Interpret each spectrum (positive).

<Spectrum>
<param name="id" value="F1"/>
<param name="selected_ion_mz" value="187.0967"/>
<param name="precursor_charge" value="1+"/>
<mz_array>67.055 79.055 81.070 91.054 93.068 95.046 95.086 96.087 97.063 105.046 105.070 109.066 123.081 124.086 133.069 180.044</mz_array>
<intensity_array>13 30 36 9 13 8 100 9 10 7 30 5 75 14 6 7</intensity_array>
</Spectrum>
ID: Likely formula C9H14O4 ([M+H]+, ion C9H15O4+). Estimated probability 0.99. Elutes at 2.7 min.
Peaks: 67.055 C5H7+ | 79.055 C6H7+ | 81.070 C6H9+ | 91.054 C7H7+ | 95.086 C7H11+ | 97.063 C6H9O+ | 105.070 C8H9+ | 109.066 C7H9O+ | 123.081 C8H11O+

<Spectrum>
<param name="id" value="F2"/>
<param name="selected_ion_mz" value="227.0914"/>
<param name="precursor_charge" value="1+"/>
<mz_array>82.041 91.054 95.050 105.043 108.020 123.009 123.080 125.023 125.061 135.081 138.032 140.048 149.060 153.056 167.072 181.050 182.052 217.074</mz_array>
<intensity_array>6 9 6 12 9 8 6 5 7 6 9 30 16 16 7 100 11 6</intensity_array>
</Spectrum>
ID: Likely formula C11H14O5 ([M+H]+, ion C11H15O5+). Estimated probability 0.97. Elutes at 2.7 min.
Peaks: 91.054 C7H7+ | 95.050 C6H7O+ | 123.080 C8H11O+ | 125.023 C6H5O3+ | 125.061 C7H9O2+ | 135.081 C9H11O+ | 149.060 C9H9O2+ | 153.056 C8H9O3+ | 167.072 C9H11O3+ | 181.050 C9H9O4+
Ranked candidates for C11H14O5 [M+H]+: 34% COc1cc(C(=O)CCO)cc(OC)c1O | 66% something else

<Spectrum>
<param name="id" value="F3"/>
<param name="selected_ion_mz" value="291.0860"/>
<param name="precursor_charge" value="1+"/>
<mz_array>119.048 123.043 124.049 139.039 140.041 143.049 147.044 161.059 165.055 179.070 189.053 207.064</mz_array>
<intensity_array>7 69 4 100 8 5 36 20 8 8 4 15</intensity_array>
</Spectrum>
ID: Neutral formula C15H14O6 ([M+H]+); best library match epicatechin, SMILES Oc1cc(O)c2c(c1)OC(c1ccc(O)c(O)c1)C(O)C2. Ambiguous: 3`,4,4`,5,7-Pentahydroxyflavan (Oc1cc(O)c2c(c1)OC(c1ccc(O)c(O)c1)CC2O) fits too. Compound class: Phenylpropanoids and polyketides / Flavonoids. Elutes at 1.6 min.
Peaks: 119.048 C8H7O+ | 123.043 C7H7O2+ | 139.039 C7H7O3+ | 143.049 C10H7O+ | 147.044 C9H7O2+ | 161.059 C10H9O2+ | 165.055 C9H9O3+ | 179.070 C10H11O3+ | 189.053 C11H9O3+ | 207.064 C11H11O4+

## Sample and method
Species: Homo sapiens
Instrument: maXis
Preparation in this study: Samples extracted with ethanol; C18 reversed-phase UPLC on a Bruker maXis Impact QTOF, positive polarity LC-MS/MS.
Method: C18 RP-UPLC maXis Impact positive mode
Clinical group: healthy late preterm infant
Material: oral cavity swab
MassIVE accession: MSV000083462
